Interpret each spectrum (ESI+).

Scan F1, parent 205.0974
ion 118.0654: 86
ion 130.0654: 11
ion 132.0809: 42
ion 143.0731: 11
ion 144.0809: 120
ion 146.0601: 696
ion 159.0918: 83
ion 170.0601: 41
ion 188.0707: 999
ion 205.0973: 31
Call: Neutral formula C11H12N2O2 ([M+H]+); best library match Tryptophan, SMILES NC(Cc1c[nH]c2ccccc12)C(=O)O. The spectrum does not separate it from O=C(O)CNCc1c[nH]c2ccccc12. (Organoheterocyclic compounds > Indoles and derivatives). Elutes at 2.2 min.
Assigned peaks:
  m/z 118.0654 C8H8N+ (C3H5NO2 lost)
  m/z 130.0654 C9H8N+ (C2H5NO2 lost)
  m/z 132.0809 C9H10N+ (C2H3NO2 lost)
  m/z 144.0809 C10H10N+ (CH3NO2 lost)
  m/z 146.0601 C9H8NO+ (C2H5NO lost)
  m/z 159.0918 C10H11N2+ (CH2O2 lost)
  m/z 170.0601 C11H8NO+ (H2O + NH3 lost)
  m/z 188.0707 C11H10NO2+ (NH3 lost)
  m/z 205.0973 C11H13N2O2+ (precursor)

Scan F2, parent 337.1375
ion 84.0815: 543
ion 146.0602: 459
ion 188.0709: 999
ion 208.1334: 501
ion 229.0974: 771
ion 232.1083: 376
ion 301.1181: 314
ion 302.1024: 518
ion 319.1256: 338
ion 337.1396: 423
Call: Likely formula C16H20N2O6 ([M+H]+, ion C16H21N2O6+). Elutes at 2.2 min.
Possible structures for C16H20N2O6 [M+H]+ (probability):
  NC(Cc1cn(C2OCC(O)C(O)C2O)c2ccccc12)C(=O)O: 8%
  NC(Cc1c(C2OCC(O)C(O)C2O)[nH]c2ccccc12)C(=O)O: 8%
  NC(Cc1cn(C2OC(CO)C(O)C2O)c2ccccc12)C(=O)O (in silico): 5%
  O=C(O)C1Cc2c([nH]c3ccccc23)C(C(O)C(O)C(O)CO)N1: 5%
  something else: 74%
Assigned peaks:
  m/z 84.0815 C5H10N+
  m/z 146.0602 C9H8NO+ (C7H13NO5 lost)
  m/z 188.0709 C11H10NO2+ (C5H11NO4 lost)
  m/z 208.1334 C12H18NO2+ (C4H3NO4 lost)
  m/z 229.0974 C13H13N2O2+ (C3H8O4 lost)
  m/z 301.1181 C16H17N2O4+ (2 H2O lost)
  m/z 302.1024 C16H16NO5+ (H2O + NH3 lost)
  m/z 337.1396 C16H21N2O6+ (precursor)

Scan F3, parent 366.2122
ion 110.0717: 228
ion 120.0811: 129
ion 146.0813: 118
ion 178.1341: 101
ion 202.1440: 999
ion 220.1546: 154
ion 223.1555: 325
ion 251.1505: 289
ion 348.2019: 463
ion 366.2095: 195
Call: Precursor ion composition C16H32NO8+; no structure assigned. Elutes at 2.2 min.
Assigned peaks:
  m/z 120.0811 C8H10N+
  m/z 146.0813 C6H12NO3+
  m/z 202.1440 C10H20NO3+ (C6H12O5 lost)
  m/z 220.1546 C10H22NO4+ (C6H10O4 lost)
  m/z 223.1555 C10H23O5+ (C6H9NO3 lost)
  m/z 251.1505 C11H23O6+ (C5H9NO2 lost)
  m/z 348.2019 C16H30NO7+ (H2O lost)
  m/z 366.2095 C16H32NO8+ (precursor)

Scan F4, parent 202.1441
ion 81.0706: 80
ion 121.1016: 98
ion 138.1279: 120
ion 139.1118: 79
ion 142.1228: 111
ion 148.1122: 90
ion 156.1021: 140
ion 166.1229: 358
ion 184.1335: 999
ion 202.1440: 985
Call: Ion formula C10H20NO3+; adduct and structure open. Elutes at 2.2 min.
Assigned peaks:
  m/z 81.0706 C6H9+ (C4H11NO3 lost)
  m/z 121.1016 C9H13+ (CH7NO3 lost)
  m/z 138.1279 C9H16N+ (CH2O2 + H2O lost)
  m/z 139.1118 C9H15O+ (CH5NO2 lost)
  m/z 142.1228 C8H16NO+ (C2H4O2 lost)
  m/z 148.1122 C10H14N+ (3 H2O lost)
  m/z 156.1021 C8H14NO2+ (C2H6O lost)
  m/z 166.1229 C10H16NO+ (2 H2O lost)
  m/z 184.1335 C10H18NO2+ (H2O lost)
  m/z 202.1440 C10H20NO3+ (precursor)

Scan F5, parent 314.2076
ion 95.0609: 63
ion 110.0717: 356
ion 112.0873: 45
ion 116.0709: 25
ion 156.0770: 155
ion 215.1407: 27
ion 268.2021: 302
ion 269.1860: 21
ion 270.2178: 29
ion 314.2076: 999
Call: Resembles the [M+H]+ spectrum of a known compound (CCCCCCCCC(=O)NC(Cc1c[nH]cn1)C(=O)O, m/z 296.1969); the precursor differs by +H2O. Ion formula C15H28N3O4+. Suggests water added: a hydrated form, or a less dehydrated ion of the same compound. The link is tentative. Elutes at 2.2 min.
Assigned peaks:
  m/z 95.0609 C5H7N2+
  m/z 110.0717 C5H8N3+
  m/z 112.0873 C5H10N3+
  m/z 116.0709 C5H10NO2+ (C10H18N2O2 lost)
  m/z 156.0770 C6H10N3O2+ (C9H18O2 lost)
  m/z 268.2021 C14H26N3O2+ (CH2O2 lost)
  m/z 269.1860 C14H25N2O3+ (CH3NO lost)
  m/z 270.2178 C14H28N3O2+ (CO2 lost)
  m/z 314.2076 C15H28N3O4+ (precursor)

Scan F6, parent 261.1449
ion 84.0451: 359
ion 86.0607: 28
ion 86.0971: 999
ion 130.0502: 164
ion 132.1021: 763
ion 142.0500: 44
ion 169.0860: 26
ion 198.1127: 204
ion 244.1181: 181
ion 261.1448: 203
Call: Level 2: gamma-Glutamylleucine | C11H20N2O5 | [M+H]+ | CC(C)CC(NC(=O)CCC(N)C(=O)O)C(=O)O Isomers are not excluded. Belongs to Organic acids and derivatives > Carboxylic acids and derivatives. Elutes at 2.2 min.
Assigned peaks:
  m/z 84.0451 C4H6NO+ (C7H15NO4 lost)
  m/z 86.0607 C4H8NO+ (C7H13NO4 lost)
  m/z 86.0971 C5H12N+ (C6H9NO5 lost)
  m/z 130.0502 C5H8NO3+ (C6H13NO2 lost)
  m/z 132.1021 C6H14NO2+ (C5H7NO3 lost)
  m/z 142.0500 C6H8NO3+ (C5H13NO2 lost)
  m/z 169.0860 C9H13O3+ (C2H8N2O2 lost)
  m/z 198.1127 C10H16NO3+ (CH5NO2 lost)
  m/z 244.1181 C11H18NO5+ (NH3 lost)
  m/z 261.1448 C11H21N2O5+ (precursor)

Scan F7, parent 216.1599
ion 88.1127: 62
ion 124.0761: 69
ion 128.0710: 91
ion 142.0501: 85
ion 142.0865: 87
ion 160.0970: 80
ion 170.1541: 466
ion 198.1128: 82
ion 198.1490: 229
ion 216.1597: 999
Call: Ion formula C11H22NO3+; adduct and structure open. Elutes at 2.2 min.
Assigned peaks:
  m/z 88.1127 C5H14N+ (C6H8O3 lost)
  m/z 128.0710 C6H10NO2+ (C5H12O lost)
  m/z 142.0865 C7H12NO2+ (C4H10O lost)
  m/z 160.0970 C7H14NO3+ (C4H8 lost)
  m/z 170.1541 C10H20NO+ (CH2O2 lost)
  m/z 198.1490 C11H20NO2+ (H2O lost)
  m/z 216.1597 C11H22NO3+ (precursor)

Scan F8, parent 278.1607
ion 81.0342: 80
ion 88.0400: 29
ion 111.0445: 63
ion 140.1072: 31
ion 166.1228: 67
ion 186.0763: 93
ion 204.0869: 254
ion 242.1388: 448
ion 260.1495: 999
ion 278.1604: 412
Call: Best ion formula, uncertain: C12H24NO6+. Elutes at 2.3 min.
Assigned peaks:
  m/z 81.0342 C5H5O+ (C7H19NO5 lost)
  m/z 111.0445 C6H7O2+ (C6H17NO4 lost)
  m/z 166.1228 C10H16NO+ (C2H8O5 lost)
  m/z 204.0869 C8H14NO5+ (C4H10O lost)
  m/z 242.1388 C12H20NO4+ (2 H2O lost)
  m/z 260.1495 C12H22NO5+ (H2O lost)
  m/z 278.1604 C12H24NO6+ (precursor)

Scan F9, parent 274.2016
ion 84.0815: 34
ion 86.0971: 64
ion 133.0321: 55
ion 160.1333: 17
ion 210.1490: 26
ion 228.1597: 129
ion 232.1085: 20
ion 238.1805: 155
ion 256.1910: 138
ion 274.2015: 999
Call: Best ion formula, uncertain: C14H28NO4+. Elutes at 2.3 min.
Assigned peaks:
  m/z 84.0815 C5H10N+ (C9H18O4 lost)
  m/z 86.0971 C5H12N+ (C9H16O4 lost)
  m/z 160.1333 C8H18NO2+ (C6H10O2 lost)
  m/z 210.1490 C12H20NO2+ (C2H8O2 lost)
  m/z 228.1597 C12H22NO3+ (C2H6O lost)
  m/z 238.1805 C14H24NO2+ (2 H2O lost)
  m/z 256.1910 C14H26NO3+ (H2O lost)
  m/z 274.2015 C14H28NO4+ (precursor)

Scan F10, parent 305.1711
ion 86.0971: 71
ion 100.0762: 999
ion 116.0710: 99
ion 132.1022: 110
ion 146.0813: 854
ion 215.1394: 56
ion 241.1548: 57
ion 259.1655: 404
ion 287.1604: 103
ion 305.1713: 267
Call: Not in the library, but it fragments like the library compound (CC(NC(C(=O)O)C(C)O)C(=O)O) offset by +113.0841 = +C6H11NO. Formula C13H24N2O6, [M+H]+. Treat the relationship as a lead only. Elutes at 2.3 min.
Assigned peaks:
  m/z 100.0762 C5H10NO+
  m/z 146.0813 C6H12NO3+ (C7H13NO3 lost)
  m/z 215.1394 C10H19N2O3+ (C3H6O3 lost)
  m/z 241.1548 C12H21N2O3+ (CH2O2 + H2O lost)
  m/z 259.1655 C12H23N2O4+ (CH2O2 lost)
  m/z 287.1604 C13H23N2O5+ (H2O lost)
  m/z 305.1713 C13H25N2O6+ (precursor)

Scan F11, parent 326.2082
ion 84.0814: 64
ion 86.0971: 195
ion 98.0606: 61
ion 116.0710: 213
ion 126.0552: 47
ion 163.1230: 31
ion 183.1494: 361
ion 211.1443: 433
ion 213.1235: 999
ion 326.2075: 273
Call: Likely formula C16H27N3O4 ([M+H]+, ion C16H28N3O4+). Class: Polypeptides. Elutes at 2.3 min.
Possible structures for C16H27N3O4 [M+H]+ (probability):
  Ile-Pro-Pro, CCC(C)C(N)C(=O)N1CCCC1C(=O)N1CCCC1C(=O)O: 47%
  Leu-Pro-Pro, CC(C)CC(N)C(=O)N1CCCC1C(=O)N1CCCC1C(=O)O: 32%
  something else: 21%
Assigned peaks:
  m/z 84.0814 C5H10N+
  m/z 86.0971 C5H12N+
  m/z 98.0606 C5H8NO+
  m/z 116.0710 C5H10NO2+
  m/z 126.0552 C6H8NO2+
  m/z 183.1494 C10H19N2O+ (C6H9NO3 lost)
  m/z 211.1443 C11H19N2O2+ (C5H9NO2 lost)
  m/z 213.1235 C10H17N2O3+ (C6H11NO lost)
  m/z 326.2075 C16H28N3O4+ (precursor)

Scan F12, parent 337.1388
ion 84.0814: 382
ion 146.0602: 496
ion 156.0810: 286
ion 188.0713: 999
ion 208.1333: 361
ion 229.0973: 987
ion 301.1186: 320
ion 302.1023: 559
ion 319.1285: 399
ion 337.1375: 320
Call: Likely formula C16H20N2O6 ([M+H]+, ion C16H21N2O6+). Elutes at 2.3 min.
Possible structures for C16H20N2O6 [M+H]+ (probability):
  NC(Cc1cn(C2OCC(O)C(O)C2O)c2ccccc12)C(=O)O: 8%
  NC(Cc1c(C2OCC(O)C(O)C2O)[nH]c2ccccc12)C(=O)O: 8%
  NC(Cc1cn(C2OC(CO)C(O)C2O)c2ccccc12)C(=O)O (in silico): 5%
  O=C(O)C1Cc2c([nH]c3ccccc23)C(C(O)C(O)C(O)CO)N1: 5%
  something else: 74%
Assigned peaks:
  m/z 84.0814 C5H10N+
  m/z 146.0602 C9H8NO+ (C7H13NO5 lost)
  m/z 156.0810 C11H10N+ (C5H11NO6 lost)
  m/z 188.0713 C11H10NO2+ (C5H11NO4 lost)
  m/z 208.1333 C12H18NO2+ (C4H3NO4 lost)
  m/z 229.0973 C13H13N2O2+ (C3H8O4 lost)
  m/z 301.1186 C16H17N2O4+ (2 H2O lost)
  m/z 302.1023 C16H16NO5+ (H2O + NH3 lost)
  m/z 319.1285 C16H19N2O5+ (H2O lost)
  m/z 337.1375 C16H21N2O6+ (precursor)

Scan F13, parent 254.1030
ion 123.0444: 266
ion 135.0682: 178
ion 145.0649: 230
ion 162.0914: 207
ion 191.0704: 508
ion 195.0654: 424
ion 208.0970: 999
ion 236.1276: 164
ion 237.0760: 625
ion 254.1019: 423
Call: Ion formula C12H16NO5+; adduct and structure open. Class: Carboxylic acids and derivatives. Elutes at 2.4 min.
Assigned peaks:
  m/z 123.0444 C7H7O2+ (C5H9NO3 lost)
  m/z 135.0682 C8H9NO+•
  m/z 145.0649 C10H9O+ (C2H7NO4 lost)
  m/z 162.0914 C10H12NO+ (C2H4O4 lost)
  m/z 191.0704 C11H11O3+ (CH5NO2 lost)
  m/z 195.0654 C10H11O4+ (C2H5NO lost)
  m/z 208.0970 C11H14NO3+ (CH2O2 lost)
  m/z 237.0760 C12H13O5+ (NH3 lost)
  m/z 254.1019 C12H16NO5+ (precursor)

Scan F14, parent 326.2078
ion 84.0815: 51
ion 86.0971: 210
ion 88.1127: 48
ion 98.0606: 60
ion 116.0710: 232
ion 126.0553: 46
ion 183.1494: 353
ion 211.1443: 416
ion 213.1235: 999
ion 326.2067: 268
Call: Likely formula C16H27N3O4 ([M+H]+, ion C16H28N3O4+). Class: Polypeptides. Elutes at 2.4 min.
Possible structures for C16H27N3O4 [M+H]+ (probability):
  Ile-Pro-Pro, CCC(C)C(N)C(=O)N1CCCC1C(=O)N1CCCC1C(=O)O: 47%
  Leu-Pro-Pro, CC(C)CC(N)C(=O)N1CCCC1C(=O)N1CCCC1C(=O)O: 32%
  something else: 21%
Assigned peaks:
  m/z 84.0815 C5H10N+
  m/z 86.0971 C5H12N+
  m/z 88.1127 C5H14N+
  m/z 98.0606 C5H8NO+
  m/z 116.0710 C5H10NO2+
  m/z 126.0553 C6H8NO2+
  m/z 183.1494 C10H19N2O+ (C6H9NO3 lost)
  m/z 211.1443 C11H19N2O2+ (C5H9NO2 lost)
  m/z 213.1235 C10H17N2O3+ (C6H11NO lost)
  m/z 326.2067 C16H28N3O4+ (precursor)

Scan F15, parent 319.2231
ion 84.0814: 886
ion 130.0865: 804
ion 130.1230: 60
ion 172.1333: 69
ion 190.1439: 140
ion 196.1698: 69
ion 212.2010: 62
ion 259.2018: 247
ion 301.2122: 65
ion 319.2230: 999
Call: Likely formula C15H30N2O5 ([M+H]+, ion C15H31N2O5+). Class: Carboxylic acids and derivatives. Elutes at 2.4 min.
Assigned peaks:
  m/z 84.0814 C5H10N+
  m/z 130.0865 C6H12NO2+ (C9H19NO3 lost)
  m/z 130.1230 C7H16NO+ (C8H15NO4 lost)
  m/z 172.1333 C9H18NO2+ (C6H13NO3 lost)
  m/z 190.1439 C9H20NO3+ (C6H11NO2 lost)
  m/z 196.1698 C12H22NO+ (C3H9NO4 lost)
  m/z 212.2010 C13H26NO+ (C2H5NO4 lost)
  m/z 259.2018 C13H27N2O3+ (C2H4O2 lost)
  m/z 301.2122 C15H29N2O4+ (H2O lost)
  m/z 319.2230 C15H31N2O5+ (precursor)

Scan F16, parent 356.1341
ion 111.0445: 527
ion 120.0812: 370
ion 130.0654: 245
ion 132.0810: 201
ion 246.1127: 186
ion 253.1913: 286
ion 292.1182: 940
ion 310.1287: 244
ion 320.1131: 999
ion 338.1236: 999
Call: Likely formula C16H21NO8 ([M+H]+, ion C16H22NO8+). Class: Carboxylic acids and derivatives. Elutes at 2.4 min.
Possible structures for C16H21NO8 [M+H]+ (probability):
  COC1C(C(=O)NC(Cc2ccccc2)C(=O)O)OC(O)C(O)C1O (in silico): 10%
  COC1C(O)OC(C(=O)NC(Cc2ccccc2)C(=O)O)C(O)C1O (in silico): 3%
  something else: 87%
Assigned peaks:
  m/z 111.0445 C6H7O2+
  m/z 120.0812 C8H10N+
  m/z 130.0654 C9H8N+
  m/z 132.0810 C9H10N+
  m/z 246.1127 C14H16NO3+ (C2H6O5 lost)
  m/z 292.1182 C15H18NO5+ (CH2O2 + H2O lost)
  m/z 310.1287 C15H20NO6+ (CH2O2 lost)
  m/z 320.1131 C16H18NO6+ (2 H2O lost)
  m/z 338.1236 C16H20NO7+ (H2O lost)

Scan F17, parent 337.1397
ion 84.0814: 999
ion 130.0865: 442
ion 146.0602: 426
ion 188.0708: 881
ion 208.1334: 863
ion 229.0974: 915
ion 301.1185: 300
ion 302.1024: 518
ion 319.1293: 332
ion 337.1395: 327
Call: Likely formula C16H20N2O6 ([M+H]+, ion C16H21N2O6+). Elutes at 2.4 min.
Possible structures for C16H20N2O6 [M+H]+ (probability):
  NC(Cc1cn(C2OCC(O)C(O)C2O)c2ccccc12)C(=O)O: 8%
  NC(Cc1c(C2OCC(O)C(O)C2O)[nH]c2ccccc12)C(=O)O: 8%
  NC(Cc1cn(C2OC(CO)C(O)C2O)c2ccccc12)C(=O)O (in silico): 5%
  O=C(O)C1Cc2c([nH]c3ccccc23)C(C(O)C(O)C(O)CO)N1: 5%
  something else: 74%
Assigned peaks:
  m/z 84.0814 C5H10N+
  m/z 130.0865 C6H12NO2+
  m/z 146.0602 C9H8NO+ (C7H13NO5 lost)
  m/z 188.0708 C11H10NO2+ (C5H11NO4 lost)
  m/z 208.1334 C12H18NO2+ (C4H3NO4 lost)
  m/z 229.0974 C13H13N2O2+ (C3H8O4 lost)
  m/z 301.1185 C16H17N2O4+ (2 H2O lost)
  m/z 302.1024 C16H16NO5+ (H2O + NH3 lost)
  m/z 319.1293 C16H19N2O5+ (H2O lost)
  m/z 337.1395 C16H21N2O6+ (precursor)

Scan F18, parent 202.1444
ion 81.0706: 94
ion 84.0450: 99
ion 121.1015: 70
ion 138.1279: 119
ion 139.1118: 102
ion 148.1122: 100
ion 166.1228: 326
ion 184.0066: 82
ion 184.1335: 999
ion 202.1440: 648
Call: Ion formula C10H20NO3+; adduct and structure open. Elutes at 2.4 min.
Assigned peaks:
  m/z 81.0706 C6H9+ (C4H11NO3 lost)
  m/z 84.0450 C4H6NO+ (C6H14O2 lost)
  m/z 121.1015 C9H13+ (CH7NO3 lost)
  m/z 138.1279 C9H16N+ (CH2O2 + H2O lost)
  m/z 139.1118 C9H15O+ (CH5NO2 lost)
  m/z 148.1122 C10H14N+ (3 H2O lost)
  m/z 166.1228 C10H16NO+ (2 H2O lost)
  m/z 184.1335 C10H18NO2+ (H2O lost)
  m/z 202.1440 C10H20NO3+ (precursor)

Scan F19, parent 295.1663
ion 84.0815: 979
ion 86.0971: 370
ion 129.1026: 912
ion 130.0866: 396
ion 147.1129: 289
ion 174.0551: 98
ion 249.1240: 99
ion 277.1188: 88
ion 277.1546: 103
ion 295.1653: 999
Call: Level 3: related to the [M+H]+ ion of a known compound, NCCCCC(NC(=O)Cc1ccccc1)C(=O)O, with +CH2O (+30.0106 Da). Formula C15H22N2O4, [M+H]+. The formula is firmer than the structure. Elutes at 2.5 min.
Assigned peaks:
  m/z 84.0815 C5H10N+
  m/z 129.1026 C6H13N2O+ (C9H10O3 lost)
  m/z 130.0866 C6H12NO2+ (C9H11NO2 lost)
  m/z 147.1129 C6H15N2O2+ (C9H8O2 lost)
  m/z 277.1546 C15H21N2O3+ (H2O lost)
  m/z 295.1653 C15H23N2O4+ (precursor)

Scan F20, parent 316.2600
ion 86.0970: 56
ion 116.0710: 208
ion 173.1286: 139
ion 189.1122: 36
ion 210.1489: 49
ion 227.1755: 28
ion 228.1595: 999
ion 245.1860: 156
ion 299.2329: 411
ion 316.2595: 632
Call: Likely formula C16H33N3O3 ([M+H]+, ion C16H34N3O3+). Elutes at 2.5 min.
Possible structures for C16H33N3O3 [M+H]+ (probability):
  NCCCCNCCCNC(=O)CCCCCCCC(=O)O (in silico): 9%
  NCCCNCCCCNC(=O)CCCCCCCC(=O)O (in silico): 7%
  something else: 84%
Assigned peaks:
  m/z 86.0970 C5H12N+
  m/z 116.0710 C5H10NO2+
  m/z 173.1286 C8H17N2O2+ (C8H17NO lost)
  m/z 228.1595 C12H22NO3+ (C4H12N2 lost)
  m/z 245.1860 C12H25N2O3+ (C4H9N lost)
  m/z 299.2329 C16H31N2O3+ (NH3 lost)
  m/z 316.2595 C16H34N3O3+ (precursor)

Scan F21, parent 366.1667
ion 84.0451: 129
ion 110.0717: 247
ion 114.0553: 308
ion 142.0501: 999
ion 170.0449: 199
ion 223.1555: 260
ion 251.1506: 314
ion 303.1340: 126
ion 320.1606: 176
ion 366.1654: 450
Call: C17H24N3O6+ fits the precursor and fragments; [M+H]+ of C17H23N3O6. Structure not assigned. Elutes at 2.5 min.
Assigned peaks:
  m/z 84.0451 C4H6NO+
  m/z 110.0717 C5H8N3+
  m/z 114.0553 C5H8NO2+
  m/z 142.0501 C6H8NO3+
  m/z 170.0449 C7H8NO4+ (C10H16N2O2 lost)
  m/z 303.1340 C16H19N2O4+ (CH5NO2 lost)
  m/z 320.1606 C16H22N3O4+ (CH2O2 lost)
  m/z 366.1654 C17H24N3O6+ (precursor)

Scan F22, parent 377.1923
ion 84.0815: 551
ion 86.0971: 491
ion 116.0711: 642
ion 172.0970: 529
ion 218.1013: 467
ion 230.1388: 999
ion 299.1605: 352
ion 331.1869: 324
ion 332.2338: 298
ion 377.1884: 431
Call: Likely formula C16H28N2O8 ([M+H]+, ion C16H29N2O8+). Elutes at 2.5 min.
Assigned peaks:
  m/z 84.0815 C5H10N+
  m/z 86.0971 C5H12N+
  m/z 116.0711 C5H10NO2+
  m/z 172.0970 C8H14NO3+
  m/z 230.1388 C11H20NO4+ (C5H9NO4 lost)
  m/z 299.1605 C14H23N2O5+ (C2H6O3 lost)
  m/z 331.1869 C15H27N2O6+ (CH2O2 lost)
  m/z 377.1884 C16H29N2O8+ (precursor)

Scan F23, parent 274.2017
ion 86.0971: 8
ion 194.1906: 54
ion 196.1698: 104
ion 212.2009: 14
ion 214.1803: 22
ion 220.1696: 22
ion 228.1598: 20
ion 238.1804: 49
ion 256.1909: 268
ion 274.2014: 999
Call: Likely formula C14H27NO4 ([M+H]+, ion C14H28NO4+). Elutes at 2.6 min.
Assigned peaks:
  m/z 194.1906 C13H24N+ (CH4O4 lost)
  m/z 196.1698 C12H22NO+ (C2H6O3 lost)
  m/z 212.2009 C13H26NO+ (CH2O3 lost)
  m/z 214.1803 C12H24NO2+ (C2H4O2 lost)
  m/z 220.1696 C14H22NO+ (3 H2O lost)
  m/z 228.1598 C12H22NO3+ (C2H6O lost)
  m/z 238.1804 C14H24NO2+ (2 H2O lost)
  m/z 256.1909 C14H26NO3+ (H2O lost)
  m/z 274.2014 C14H28NO4+ (precursor)

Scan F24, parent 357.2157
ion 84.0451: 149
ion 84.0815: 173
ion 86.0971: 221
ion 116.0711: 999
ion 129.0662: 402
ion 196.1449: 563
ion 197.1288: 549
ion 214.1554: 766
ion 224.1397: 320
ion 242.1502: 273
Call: Likely formula C16H28N4O5 ([M+H]+, ion C16H29N4O5+). Class: Carboxylic acids and derivatives. Elutes at 2.6 min.
Possible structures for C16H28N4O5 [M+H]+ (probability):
  Gln-Leu-Pro, CC(C)CC(NC(=O)C(N)CCC(N)=O)C(=O)N1CCCC1C(=O)O: 46%
  Gln-Ile-Pro, CCC(C)C(NC(=O)C(N)CCC(N)=O)C(=O)N1CCCC1C(=O)O: 12%
  something else: 42%
Assigned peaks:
  m/z 84.0451 C4H6NO+
  m/z 84.0815 C5H10N+
  m/z 86.0971 C5H12N+
  m/z 116.0711 C5H10NO2+
  m/z 129.0662 C5H9N2O2+
  m/z 196.1449 C10H18N3O+ (C6H11NO4 lost)
  m/z 197.1288 C10H17N2O2+ (C6H12N2O3 lost)
  m/z 214.1554 C10H20N3O2+ (C6H9NO3 lost)
  m/z 224.1397 C11H18N3O2+ (C5H11NO3 lost)
  m/z 242.1502 C11H20N3O3+ (C5H9NO2 lost)

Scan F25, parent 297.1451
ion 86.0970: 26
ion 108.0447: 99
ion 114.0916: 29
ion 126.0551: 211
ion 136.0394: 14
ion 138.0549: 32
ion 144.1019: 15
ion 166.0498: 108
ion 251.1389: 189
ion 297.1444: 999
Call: Ion formula C14H21N2O5+; adduct and structure open. Class: Carboxylic acids and derivatives. Elutes at 2.6 min.
Assigned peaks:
  m/z 86.0970 C5H12N+
  m/z 108.0447 C6H6NO+ (C8H15NO4 lost)
  m/z 114.0916 C6H12NO+ (C8H9NO4 lost)
  m/z 126.0551 C6H8NO2+ (C8H13NO3 lost)
  m/z 136.0394 C7H6NO2+ (C7H15NO3 lost)
  m/z 138.0549 C7H8NO2+ (C7H13NO3 lost)
  m/z 144.1019 C7H14NO2+ (C7H7NO3 lost)
  m/z 166.0498 C8H8NO3+ (C6H13NO2 lost)
  m/z 251.1389 C13H19N2O3+ (CH2O2 lost)
  m/z 297.1444 C14H21N2O5+ (precursor)

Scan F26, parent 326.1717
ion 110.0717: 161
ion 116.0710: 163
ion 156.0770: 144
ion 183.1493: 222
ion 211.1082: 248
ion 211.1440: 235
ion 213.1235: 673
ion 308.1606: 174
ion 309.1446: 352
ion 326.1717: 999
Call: Likely formula C15H23N3O5 ([M+H]+, ion C15H24N3O5+). Elutes at 2.6 min.
Assigned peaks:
  m/z 110.0717 C5H8N3+
  m/z 116.0710 C5H10NO2+
  m/z 156.0770 C6H10N3O2+ (C9H14O3 lost)
  m/z 183.1493 C10H19N2O+ (C5H5NO4 lost)
  m/z 211.1082 C10H15N2O3+ (C5H9NO2 lost)
  m/z 211.1440 C11H19N2O2+ (C4H5NO3 lost)
  m/z 213.1235 C10H17N2O3+ (C5H7NO2 lost)
  m/z 308.1606 C15H22N3O4+ (H2O lost)
  m/z 309.1446 C15H21N2O5+ (NH3 lost)
  m/z 326.1717 C15H24N3O5+ (precursor)

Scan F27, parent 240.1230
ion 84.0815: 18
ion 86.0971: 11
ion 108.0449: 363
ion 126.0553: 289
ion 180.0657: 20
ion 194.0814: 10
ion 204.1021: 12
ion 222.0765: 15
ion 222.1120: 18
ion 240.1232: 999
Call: Likely formula C12H17NO4 ([M+H]+, ion C12H18NO4+). Elutes at 2.6 min.
Assigned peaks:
  m/z 84.0815 C5H10N+ (C7H8O4 lost)
  m/z 108.0449 C6H6NO+ (C6H12O3 lost)
  m/z 126.0553 C6H8NO2+ (C6H10O2 lost)
  m/z 180.0657 C9H10NO3+ (C3H8O lost)
  m/z 222.1120 C12H16NO3+ (H2O lost)
  m/z 240.1232 C12H18NO4+ (precursor)

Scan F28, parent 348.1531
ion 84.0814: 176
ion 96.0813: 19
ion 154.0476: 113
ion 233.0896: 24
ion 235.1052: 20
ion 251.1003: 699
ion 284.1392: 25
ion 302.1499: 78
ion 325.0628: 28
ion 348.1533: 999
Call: Likely formula C15H23N3O5 ([M+Na]+, ion C15H23N3NaO5+). Elutes at 2.6 min.
Possible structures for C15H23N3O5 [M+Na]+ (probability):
  O=C(O)C1CCCN1C(=O)C1CCCN1C(=O)C1CC(O)CN1: 20%
  CC(=O)NC(C)C(=O)N1CCCC1C(=O)N1CCCC1C(=O)O (in silico): 9%
  something else: 71%
Assigned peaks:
  m/z 84.0814 C5H10N+
  m/z 154.0476 C5H9NNaO3+ (C10H14N2O2 lost)
  m/z 251.1003 C10H16N2NaO4+ (C5H7NO lost)
  m/z 348.1533 C15H23N3NaO5+ (precursor)

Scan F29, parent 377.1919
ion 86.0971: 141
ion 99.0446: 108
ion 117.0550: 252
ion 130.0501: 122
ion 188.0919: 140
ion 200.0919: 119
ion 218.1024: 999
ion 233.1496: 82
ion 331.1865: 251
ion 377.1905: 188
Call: Likely formula C16H28N2O8 ([M+H]+, ion C16H29N2O8+). Class: Carboxylic acids and derivatives. Elutes at 2.7 min.
Assigned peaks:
  m/z 86.0971 C5H12N+
  m/z 99.0446 C5H7O2+
  m/z 117.0550 C5H9O3+
  m/z 130.0501 C5H8NO3+
  m/z 188.0919 C8H14NO4+ (C8H15NO4 lost)
  m/z 200.0919 C9H14NO4+ (C7H15NO4 lost)
  m/z 218.1024 C9H16NO5+ (C7H13NO3 lost)
  m/z 233.1496 C10H21N2O4+ (C6H8O4 lost)
  m/z 331.1865 C15H27N2O6+ (CH2O2 lost)
  m/z 377.1905 C16H29N2O8+ (precursor)

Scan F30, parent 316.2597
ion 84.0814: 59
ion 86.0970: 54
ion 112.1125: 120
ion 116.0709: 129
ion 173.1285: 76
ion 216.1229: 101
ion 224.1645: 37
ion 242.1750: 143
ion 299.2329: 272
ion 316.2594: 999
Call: Likely formula C16H33N3O3 ([M+H]+, ion C16H34N3O3+). Elutes at 2.7 min.
Possible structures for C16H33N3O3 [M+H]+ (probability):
  NCCCNCCCCNC(=O)CCCCCCCC(=O)O (in silico): 12%
  NCCCCNCCCNC(=O)CCCCCCCC(=O)O (in silico): 4%
  something else: 84%
Assigned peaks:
  m/z 84.0814 C5H10N+
  m/z 86.0970 C5H12N+
  m/z 112.1125 C7H14N+
  m/z 116.0709 C5H10NO2+
  m/z 173.1285 C8H17N2O2+ (C8H17NO lost)
  m/z 224.1645 C13H22NO2+ (C3H12N2O lost)
  m/z 242.1750 C13H24NO3+ (C3H10N2 lost)
  m/z 299.2329 C16H31N2O3+ (NH3 lost)
  m/z 316.2594 C16H34N3O3+ (precursor)

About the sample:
Species: Mus musculus
Instrument: Q Exactive
Preparation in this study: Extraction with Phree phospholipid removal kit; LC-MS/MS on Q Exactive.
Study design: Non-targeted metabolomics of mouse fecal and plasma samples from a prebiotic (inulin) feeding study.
Extract: Phree phospholipid removal kit
Material: feces
Treatment: inulin prebiotic
Title: Plasma and Fecal Samples
